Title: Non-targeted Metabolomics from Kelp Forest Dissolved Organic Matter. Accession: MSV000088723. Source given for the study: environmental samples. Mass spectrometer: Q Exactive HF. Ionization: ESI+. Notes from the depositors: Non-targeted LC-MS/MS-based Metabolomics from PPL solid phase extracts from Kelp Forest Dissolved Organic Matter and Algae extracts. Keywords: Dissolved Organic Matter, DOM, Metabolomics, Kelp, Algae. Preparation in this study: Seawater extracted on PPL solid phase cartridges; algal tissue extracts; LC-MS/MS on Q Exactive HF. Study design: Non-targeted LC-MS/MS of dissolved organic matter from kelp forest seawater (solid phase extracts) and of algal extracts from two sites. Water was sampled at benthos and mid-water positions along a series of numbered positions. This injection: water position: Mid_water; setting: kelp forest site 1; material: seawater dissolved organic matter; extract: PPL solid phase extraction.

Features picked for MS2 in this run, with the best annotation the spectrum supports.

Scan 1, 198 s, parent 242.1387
122.097:34[C8H12N+] 138.091:18[C8H12NO+] 150.091:39[C9H12NO+ (loss of C3H8O3)] 164.107:20[C10H14NO+ (loss of C2H6O3)] 166.086:25[C9H12NO2+ (loss of C3H8O2)] 168.102:12[C9H14NO2+ (loss of C3H6O2)] 192.102:18[C11H14NO2+ (loss of CH6O2)] 210.112:28[C11H16NO3+ (loss of CH4O)] 224.128:100[C12H18NO3+ (loss of H2O)] 242.139:48[C12H20NO4+ precursor]
Identity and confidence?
C12H20NO4+; most likely C12H19NO4 as [M+H]+. No structure assigned. Estimated probability 0.91.

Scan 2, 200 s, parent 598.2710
74.097:8[C4H12N+] 83.050:4[C5H7O+] 110.060:18[C6H8NO+] 111.044:23[C6H7O2+] 128.071:50[C6H10NO2+] 142.086:7[C7H12NO2+] 170.081:100[C8H12NO3+] 184.097:5[C9H14NO3+] 202.107:14[C9H16NO4+]
Annotation?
Best ion formula, uncertain: C25H44NO15+. Class: Organooxygen compounds. Estimated probability 0.80.

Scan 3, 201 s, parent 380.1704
74.097:13[C4H12N+] 274.107:74[C15H16NO4+] 288.123:26[C16H18NO4+ (loss of C3H8O3)] 316.118:100[C17H18NO5+ (loss of C2H8O2)] 348.144:20[C18H22NO6+ (loss of CH4O)]
Identity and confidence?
The ion is C19H26NO7+. Estimated probability 0.96.

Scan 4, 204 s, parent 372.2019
74.097:100[C4H12N+] 88.039:12[C3H6NO2+] 113.060:56[C6H9O2+] 119.086:11[C9H11+] 202.123:28[C13H16NO+] 218.022:12 228.122:11 262.143:24[C15H20NO3+] 294.170:22[C16H24NO4+ (loss of C2H6O3)] 354.191:25[C18H28NO6+ (loss of H2O)]
What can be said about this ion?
The ion is C18H30NO7+. Estimated probability 0.97.

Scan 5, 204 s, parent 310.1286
138.091:100[C8H12NO+] 204.101:14 218.117:15[C13H16NO2+ (loss of C2H4O4)] 232.097:14[C13H14NO3+ (loss of C2H6O3)] 246.112:13[C14H16NO3+ (loss of CH2O2 + H2O)] 250.108:16[C13H16NO4+ (loss of C2H4O2)] 278.102:17[C14H16NO5+ (loss of CH4O)] 278.138:27 292.119:20[C15H18NO5+ (loss of H2O)] 310.128:32[C15H20NO6+ precursor]
What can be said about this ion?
The ion is C15H20NO6+. Possibly formed in the source. Estimated probability 0.99.

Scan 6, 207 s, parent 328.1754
74.097:43[C4H12N+] 75.045:25[C3H7O2+] 84.045:25[C4H6NO+] 93.070:100[C7H9+] 116.071:56[C5H10NO2+] 121.101:58[C9H13+] 130.050:43[C5H8NO3+] 162.076:75[C6H12NO4+] 222.149:16[C13H20NO2+] 240.159:41[C13H22NO3+ (loss of C3H4O3)]
What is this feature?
C16H26NO6+; most likely C16H25NO6 as [M+H]+. No structure assigned. Estimated probability 0.74.
Ranked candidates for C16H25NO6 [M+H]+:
0.19 COC(=O)CCC(NCC=C(C)CCC=C(C)C(=O)O)C(=O)O (in silico)
0.81 something else

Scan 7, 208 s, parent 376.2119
57.071:2[C4H9+] 74.097:15[C4H12N+] 107.086:2[C8H11+] 124.112:5[C8H14N+] 218.066:3 316.191:42[C19H26NO3+ (loss of C2H4O2)] 376.212:100[C21H30NO5+ precursor]
Which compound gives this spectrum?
The ion is C21H30NO5+. Estimated probability 0.98.

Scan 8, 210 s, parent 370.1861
74.097:100[C4H12N+] 88.040:15[C3H6NO2+] 101.060:13[C5H9O2+] 145.101:16[C11H13+] 166.086:17[C9H12NO2+] 173.097:14[C12H13O+] 260.128:16[C15H18NO3+] 292.154:67[C16H22NO4+ (loss of C2H6O3)] 352.177:14[C18H26NO6+ (loss of H2O)] 370.190:36[C18H28NO7+ precursor]
What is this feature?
Best ion formula, uncertain: C18H28NO7+. Estimated probability 0.81.

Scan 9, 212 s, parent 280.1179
140.143:36 174.091:17[C11H12NO+] 206.081:18[C11H12NO3+ (loss of C3H6O2)] 206.118:16[C12H16NO2+ (loss of C2H2O3)] 220.096:30[C12H14NO3+ (loss of C2H4O2)] 248.092:38[C13H14NO4+ (loss of CH4O)] 248.128:19 262.108:20[C14H16NO4+ (loss of H2O)] 266.102:100[C13H16NO5+ (loss of CH2)] 280.114:29
Which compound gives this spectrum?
The ion is C14H18NO5+. Estimated probability 0.99.

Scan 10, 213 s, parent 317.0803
112.022:19[C5H6NS+] 140.017:70[C6H6NOS+] 172.043:49[C7H10NO2S+] 197.039:5[C8H9N2O2S+] 200.038:100[C8H10NO3S+] 225.033:5[C9H9N2O3S+ (loss of C3H8O3)] 228.032:17[C9H10NO4S+ (loss of C3H7NO2)] 257.059:33[C10H13N2O4S+ (loss of C2H4O2)]
Which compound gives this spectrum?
C12H17N2O6S+; most likely C12H16N2O6S as [M+H]+. No structure assigned. Class: Carboxylic acids and derivatives. Estimated probability 0.97.
Ranked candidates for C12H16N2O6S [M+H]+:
0.11 COC(=O)CNC(=O)C1CSC2(C(=O)OC)CCC(=O)N12 (in silico)
0.89 something else

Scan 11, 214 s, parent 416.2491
59.050:30[C3H7O+] 74.097:26 87.045:5[C4H7O2+] 89.060:42[C4H9O2+] 117.055:100[C5H9O3+] 133.086:18[C6H13O3+] 161.081:7[C7H13O4+]
Which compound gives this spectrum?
The ion is C17H38NO10+. Estimated probability 0.93.

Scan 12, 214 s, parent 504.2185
74.097:24 84.045:14 116.071:30[C5H10NO2+] 126.055:20[C6H8NO2+] 138.055:100[C7H8NO2+] 144.066:43[C6H10NO3+] 168.066:25[C8H10NO3+] 176.092:42[C7H14NO4+] 186.076:22[C8H12NO4+] 301.139:24[C13H21N2O6+]
What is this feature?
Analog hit: (anNAM)-Ae | CC(=O)NC1C2OCC(O2)C(O)C1OC(C)C(=O)NC(C)C(=O)NC(CCC(=O)O)C(=O)O | [M+H]+ | delta +28.0313 | +C2H4. That gives C21H33N3O11 ([M+H]+). The scaffold is a hypothesis.

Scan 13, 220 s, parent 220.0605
132.044:4[C8H6NO+ (loss of C3H4O3)] 178.050:100[C9H8NO3+ (loss of C2H2O)] 206.045:30[C10H8NO4+ (loss of CH2)] 220.060:59[C11H10NO4+ precursor]
What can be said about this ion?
C11H10NO4+; most likely C11H9NO4 as [M+H]+. No structure assigned. Estimated probability 0.97.

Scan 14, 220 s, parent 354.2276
59.050:7[C3H7O+] 74.097:30[C4H12N+] 147.065:15[C6H11O4+] 208.118:8[C8H18NO5+] 250.131:7 262.108:6 278.175:7[C16H24NO3+ (loss of C3H8O2)] 296.186:10[C16H26NO4+ (loss of C3H6O)] 322.129:7 354.227:100[C19H32NO5+ precursor]
Best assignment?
The ion is C19H32NO5+. Estimated probability 0.91.

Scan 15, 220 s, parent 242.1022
74.097:5[C4H12N+] 110.061:6[C6H8NO+] 122.060:9[C7H8NO+] 136.075:6[C8H10NO+] 150.055:9[C8H8NO2+ (loss of C3H8O3)] 164.069:6 168.065:9 182.080:13 210.076:56[C10H12NO4+ (loss of CH4O)] 242.102:100[C11H16NO5+ precursor]
Best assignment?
The ion is C11H16NO5+. Estimated probability 1.00.

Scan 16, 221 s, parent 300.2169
59.050:22[C3H7O+] 69.071:84[C5H9+] 98.060:7[C5H8NO+] 101.060:34[C5H9O2+] 115.076:100[C6H11O2+] 140.107:12[C8H14NO+] 168.102:17[C9H14NO2+] 232.154:81[C11H22NO4+ (loss of C5H8)]
Best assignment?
The ion is C16H30NO4+. Estimated probability 0.93.

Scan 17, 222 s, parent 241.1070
107.086:38[C8H11+] 121.065:42[C8H9O+] 135.081:56[C9H11O+] 139.076:40[C8H11O2+] 149.059:33[C9H9O2+ (loss of C3H8O3)] 163.075:62[C10H11O2+ (loss of C2H6O3)] 167.070:38[C9H11O3+ (loss of C3H6O2)] 181.050:100[C9H9O4+ (loss of C3H8O)] 181.086:96[C10H13O3+ (loss of C2H4O2)] 209.079:44
Annotation?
The ion is C12H17O5+. Estimated probability 1.00.

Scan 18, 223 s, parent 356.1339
57.071:13[C4H9+] 74.097:100[C4H12N+] 144.065:18[C6H10NO3+] 175.075:12[C11H11O2+] 218.081:11[C12H12NO3+] 219.038:11[C7H9NO7+•] 219.064:19 232.099:12 264.086:14[C13H14NO5+ (loss of C3H8O3)] 278.103:13[C14H16NO5+ (loss of C2H6O3)]
Best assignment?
C16H22NO8+; most likely C16H21NO8 as [M+H]+. No structure assigned. Estimated probability 0.89.

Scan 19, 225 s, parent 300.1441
69.070:38[C5H9+] 85.065:40[C5H9O+] 95.050:56[C6H7O+] 115.076:43[C6H11O2+] 127.076:100[C7H11O2+] 141.054:18[C7H9O3+] 146.081:45[C6H12NO3+] 155.070:78[C8H11O3+] 232.154:33 268.118:29[C13H18NO5+ (loss of CH4O)]
Identity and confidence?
C14H22NO6+; most likely C14H21NO6 as [M+H]+. No structure assigned. Estimated probability 0.90.

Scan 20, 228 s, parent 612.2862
82.066:6[C5H8N+] 110.060:20[C6H8NO+] 111.044:8[C6H7O2+] 124.076:40[C7H10NO+] 125.060:37[C7H9O2+] 128.071:13[C6H10NO2+] 142.086:66[C7H12NO2+] 170.081:23[C8H12NO3+] 184.097:100[C9H14NO3+] 216.123:9[C10H18NO4+]
Annotation?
Best ion formula, uncertain: C26H46NO15+. Estimated probability 0.78.
